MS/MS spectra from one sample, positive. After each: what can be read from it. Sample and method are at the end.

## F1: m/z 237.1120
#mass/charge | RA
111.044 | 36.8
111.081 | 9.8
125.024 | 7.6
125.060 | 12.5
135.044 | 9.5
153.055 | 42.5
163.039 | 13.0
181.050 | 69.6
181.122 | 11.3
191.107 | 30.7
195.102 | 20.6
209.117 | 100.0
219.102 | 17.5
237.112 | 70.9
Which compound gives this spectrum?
Ion formula C13H17O4+; adduct and structure open. Eluted at 625 s.
Assigned peaks: 111.044 = C6H7O2+ | 111.081 = C7H11O+ | 125.024 = C6H5O3+ | 125.060 = C7H9O2+ | 135.044 = C8H7O2+ | 153.055 = C8H9O3+ | 163.039 = C9H7O3+ | 181.050 = C9H9O4+ | 181.122 = C11H17O2+ | 191.107 = C12H15O2+ | 195.102 = C11H15O3+ | 209.117 = C12H17O3+ | 219.102 = C13H15O3+ | 237.112 = C13H17O4+ (precursor)

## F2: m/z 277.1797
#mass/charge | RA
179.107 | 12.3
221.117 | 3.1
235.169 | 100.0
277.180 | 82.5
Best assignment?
Ion formula C17H25O3+; adduct and structure open. Eluted at 629 s.
Assigned peaks: 179.107 = C11H15O2+ | 235.169 = C15H23O2+ | 277.180 = C17H25O3+ (precursor)

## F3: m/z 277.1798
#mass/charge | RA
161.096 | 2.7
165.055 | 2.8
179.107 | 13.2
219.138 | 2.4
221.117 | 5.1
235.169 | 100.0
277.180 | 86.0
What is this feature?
Ion formula C17H25O3+; adduct and structure open. Eluted at 635 s.
Assigned peaks: 179.107 = C11H15O2+ | 221.117 = C13H17O3+ | 235.169 = C15H23O2+ | 277.180 = C17H25O3+ (precursor)
Ranked candidates for C17H24O3 [M+H]+: CC(=O)OC=C1C=C(C(C)(C)C)C(=O)C(C(C)(C)C)=C1, p=0.14 | (3,6-ditert-butyl-2-formylphenyl) acetate, CC(=O)Oc1c(C(C)(C)C)ccc(C(C)(C)C)c1C=O, p=0.03 | something else, p=0.83

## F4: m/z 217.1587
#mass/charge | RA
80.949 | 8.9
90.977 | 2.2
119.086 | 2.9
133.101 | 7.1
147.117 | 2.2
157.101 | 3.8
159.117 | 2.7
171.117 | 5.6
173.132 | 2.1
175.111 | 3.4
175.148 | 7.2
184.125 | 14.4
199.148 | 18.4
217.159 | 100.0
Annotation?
Ion formula C15H21O+; adduct and structure open. Eluted at 631 s.
Assigned peaks: 119.086 = C9H11+ | 133.101 = C10H13+ | 147.117 = C11H15+ | 157.101 = C12H13+ | 159.117 = C12H15+ | 171.117 = C13H15+ | 173.132 = C13H17+ | 175.148 = C13H19+ | 184.125 = C14H16+• | 199.148 = C15H19+ | 217.159 = C15H21O+ (precursor)

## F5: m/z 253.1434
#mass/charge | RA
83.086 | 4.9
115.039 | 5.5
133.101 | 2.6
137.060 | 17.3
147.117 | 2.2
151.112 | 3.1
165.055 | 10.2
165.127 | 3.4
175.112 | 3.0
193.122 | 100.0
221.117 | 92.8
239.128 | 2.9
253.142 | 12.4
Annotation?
Ion C14H21O4+, likely [M+H]+ of C14H20O4; structure open. Eluted at 632 s.
Assigned peaks: 83.086 = C6H11+ | 115.039 = C5H7O3+ | 137.060 = C8H9O2+ | 165.055 = C9H9O3+ | 193.122 = C12H17O2+ | 221.117 = C13H17O3+ | 253.142 = C14H21O4+ (precursor)
Ranked candidates for C14H20O4 [M+H]+: COC(=O)CCC(=O)C1=C(C)C(=O)CCC1(C)C (in silico), p=0.09 | COC(=O)C1(C)CC2C(=O)CC1(C)C(=O)C2(C)C, p=0.07 | something else, p=0.84

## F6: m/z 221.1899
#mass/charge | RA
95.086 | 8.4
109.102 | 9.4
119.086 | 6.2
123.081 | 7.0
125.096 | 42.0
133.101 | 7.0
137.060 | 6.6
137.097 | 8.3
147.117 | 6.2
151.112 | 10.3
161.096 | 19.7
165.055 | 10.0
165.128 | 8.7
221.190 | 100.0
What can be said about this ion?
Ion C15H25O+, likely [M+H]+ of C15H24O; structure open. Eluted at 637 s.
Assigned peaks: 95.086 = C7H11+ | 109.102 = C8H13+ | 119.086 = C9H11+ | 123.081 = C8H11O+ | 125.096 = C8H13O+ | 133.101 = C10H13+ | 137.097 = C9H13O+ | 147.117 = C11H15+ | 151.112 = C10H15O+ | 165.128 = C11H17O+ | 221.190 = C15H25O+ (precursor)

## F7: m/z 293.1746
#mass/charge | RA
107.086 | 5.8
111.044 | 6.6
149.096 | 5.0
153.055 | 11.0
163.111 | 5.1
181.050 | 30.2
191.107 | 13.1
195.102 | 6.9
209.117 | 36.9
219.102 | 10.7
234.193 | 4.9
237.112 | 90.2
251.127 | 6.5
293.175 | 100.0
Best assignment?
Ion formula C17H25O4+; adduct and structure open. Eluted at 631 s.
Assigned peaks: 107.086 = C8H11+ | 111.044 = C6H7O2+ | 149.096 = C10H13O+ | 153.055 = C8H9O3+ | 163.111 = C11H15O+ | 181.050 = C9H9O4+ | 191.107 = C12H15O2+ | 195.102 = C11H15O3+ | 209.117 = C12H17O3+ | 219.102 = C13H15O3+ | 237.112 = C13H17O4+ | 293.175 = C17H25O4+ (precursor)

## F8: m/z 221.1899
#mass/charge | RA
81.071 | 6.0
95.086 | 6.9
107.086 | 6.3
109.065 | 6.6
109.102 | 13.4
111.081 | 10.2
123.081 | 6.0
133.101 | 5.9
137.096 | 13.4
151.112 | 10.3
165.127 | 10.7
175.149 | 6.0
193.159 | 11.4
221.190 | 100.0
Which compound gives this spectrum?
Ion C15H25O+, likely [M+H]+ of C15H24O; structure open. Eluted at 643 s.
Assigned peaks: 81.071 = C6H9+ | 95.086 = C7H11+ | 107.086 = C8H11+ | 109.065 = C7H9O+ | 109.102 = C8H13+ | 111.081 = C7H11O+ | 123.081 = C8H11O+ | 133.101 = C10H13+ | 137.096 = C9H13O+ | 151.112 = C10H15O+ | 165.127 = C11H17O+ | 175.149 = C13H19+ | 193.159 = C13H21O+ | 221.190 = C15H25O+ (precursor)

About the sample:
Source given for the study: environmental samples
Mass spectrometer: Q Exactive
Preparation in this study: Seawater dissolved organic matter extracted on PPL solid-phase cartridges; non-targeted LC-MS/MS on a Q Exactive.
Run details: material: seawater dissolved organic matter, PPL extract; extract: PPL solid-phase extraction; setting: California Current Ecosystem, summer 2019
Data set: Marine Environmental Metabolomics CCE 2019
